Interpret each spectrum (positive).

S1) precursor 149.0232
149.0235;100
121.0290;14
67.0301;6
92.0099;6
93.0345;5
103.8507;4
Composition C8H5O3+; not identified further. May be an in-source fragment. It comes off at 2619 s.
Annotated peaks: 93.0345 C6H5O+; 121.0290 C7H5O2+; 149.0235 precursor

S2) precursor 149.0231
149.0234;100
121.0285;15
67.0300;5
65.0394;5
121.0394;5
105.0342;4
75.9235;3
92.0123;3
Composition C8H5O3+; not identified further. May be an in-source fragment. It comes off at 2630 s.
Annotated peaks: 65.0394 C5H5+; 105.0342 C7H5O+; 121.0285 C7H5O2+; 149.0234 precursor

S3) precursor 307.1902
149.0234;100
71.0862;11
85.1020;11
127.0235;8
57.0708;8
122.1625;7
C18H27O4+; most likely C18H26O4 as [M+H]+. No structure assigned. Likely class: Benzene and substituted derivatives. It comes off at 2656 s.
Annotated peaks: 57.0708 C4H9+; 71.0862 C5H11+; 85.1020 C6H13+; 149.0234 C8H5O3+

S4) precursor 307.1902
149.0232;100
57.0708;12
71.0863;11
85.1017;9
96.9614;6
C18H27O4+; most likely C18H26O4 as [M+H]+. No structure assigned. Likely class: Benzene and substituted derivatives. It comes off at 2705 s.
Annotated peaks: 57.0708 C4H9+; 71.0863 C5H11+; 85.1017 C6H13+; 149.0232 C8H5O3+

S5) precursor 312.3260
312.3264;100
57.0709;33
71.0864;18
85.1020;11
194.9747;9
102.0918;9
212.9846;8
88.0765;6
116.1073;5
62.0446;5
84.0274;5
C20H42NO+; most likely C20H41NO as [M+H]+. No structure assigned. It comes off at 2712 s.
Annotated peaks: 57.0709 C4H9+; 71.0864 C5H11+; 85.1020 C6H13+; 88.0765 C4H10NO+; 102.0918 C5H12NO+; 116.1073 C6H14NO+; 312.3264 precursor

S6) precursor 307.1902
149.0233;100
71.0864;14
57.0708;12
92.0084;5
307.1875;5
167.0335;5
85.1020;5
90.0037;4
C18H27O4+; most likely C18H26O4 as [M+H]+. No structure assigned. Likely class: Benzene and substituted derivatives. It comes off at 2716 s.
Annotated peaks: 57.0708 C4H9+; 71.0864 C5H11+; 85.1020 C6H13+; 149.0233 C8H5O3+

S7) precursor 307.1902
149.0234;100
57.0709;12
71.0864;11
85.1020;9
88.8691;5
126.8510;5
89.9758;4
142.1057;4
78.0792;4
C18H27O4+; most likely C18H26O4 as [M+H]+. No structure assigned. Likely class: Benzene and substituted derivatives. It comes off at 2750 s.
Annotated peaks: 57.0709 C4H9+; 71.0864 C5H11+; 85.1020 C6H13+; 149.0234 C8H5O3+

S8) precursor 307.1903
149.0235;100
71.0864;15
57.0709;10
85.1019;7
C18H27O4+; most likely C18H26O4 as [M+H]+. No structure assigned. Likely class: Benzene and substituted derivatives. It comes off at 2761 s.
Annotated peaks: 57.0709 C4H9+; 71.0864 C5H11+; 85.1019 C6H13+; 149.0235 C8H5O3+

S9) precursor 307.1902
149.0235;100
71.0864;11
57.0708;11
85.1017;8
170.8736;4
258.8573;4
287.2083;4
C18H27O4+; most likely C18H26O4 as [M+H]+. No structure assigned. Likely class: Benzene and substituted derivatives. It comes off at 2784 s.
Annotated peaks: 57.0708 C4H9+; 71.0864 C5H11+; 85.1017 C6H13+; 149.0235 C8H5O3+

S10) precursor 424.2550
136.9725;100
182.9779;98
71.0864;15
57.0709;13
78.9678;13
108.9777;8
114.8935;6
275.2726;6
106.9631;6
C20H42NO4S2+; most likely C20H38O4S2 as [M+NH4]+. No structure assigned. It comes off at 2843 s.
Chance of each structure for C20H38O4S2 [M+NH4]+: CCCCC(CC)COC(=O)CSSCC(=O)OCC(CC)CCCC (0.21); CC(C)CCCCCOC(=O)CSSCC(=O)OCCCCCC(C)C (0.07); octyl 2-[(2-octoxy-2-oxoethyl)disulfanyl]acetate, CCCCCCCCOC(=O)CSSCC(=O)OCCCCCCCC (0.04); CCCCCC(CC)OC(=O)CSSCC(=O)OC(CC)CCCCC (0.04); not listed (0.64)
Annotated peaks: 57.0709 C4H9+; 71.0864 C5H11+; 78.9678 CH3S2+; 106.9631 C2H3OS2+; 108.9777 C2H5OS2+; 136.9725 C3H5O2S2+; 182.9779 C4H7O4S2+

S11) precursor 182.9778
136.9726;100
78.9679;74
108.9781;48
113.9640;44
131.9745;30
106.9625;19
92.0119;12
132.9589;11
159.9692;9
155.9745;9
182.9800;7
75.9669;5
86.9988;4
C4H7O4S2+; most likely C4H6O4S2 as [M+H]+. No structure assigned. Likely class: Carboxylic acids and derivatives. It comes off at 2858 s.
Chance of each structure for C4H6O4S2 [M+H]+: 2-(carboxymethyldisulfanyl)acetic acid, O=C(O)CSSCC(=O)O (0.39); not listed (0.61)
Annotated peaks: 78.9679 CH3S2+; 106.9625 C2H3OS2+; 108.9781 C2H5OS2+; 132.9589 C3HO4S+; 136.9726 C3H5O2S2+; 182.9800 precursor

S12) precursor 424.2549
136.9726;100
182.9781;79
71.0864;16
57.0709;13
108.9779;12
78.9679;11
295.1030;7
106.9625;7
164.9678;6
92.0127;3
C20H42NO4S2+; most likely C20H38O4S2 as [M+NH4]+. No structure assigned. It comes off at 2864 s.
Chance of each structure for C20H38O4S2 [M+NH4]+: CCCCC(CC)COC(=O)CSSCC(=O)OCC(CC)CCCC (0.21); CC(C)CCCCCOC(=O)CSSCC(=O)OCCCCCC(C)C (0.07); octyl 2-[(2-octoxy-2-oxoethyl)disulfanyl]acetate, CCCCCCCCOC(=O)CSSCC(=O)OCCCCCCCC (0.04); CCCCCC(CC)OC(=O)CSSCC(=O)OC(CC)CCCCC (0.04); not listed (0.64)
Annotated peaks: 57.0709 C4H9+; 71.0864 C5H11+; 78.9679 CH3S2+; 106.9625 C2H3OS2+; 108.9779 C2H5OS2+; 136.9726 C3H5O2S2+; 164.9678 C4H5O3S2+; 182.9781 C4H7O4S2+

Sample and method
Acquired on: Q Exactive
Method: iterative inclusion list acquisition
Run type: blank
Study: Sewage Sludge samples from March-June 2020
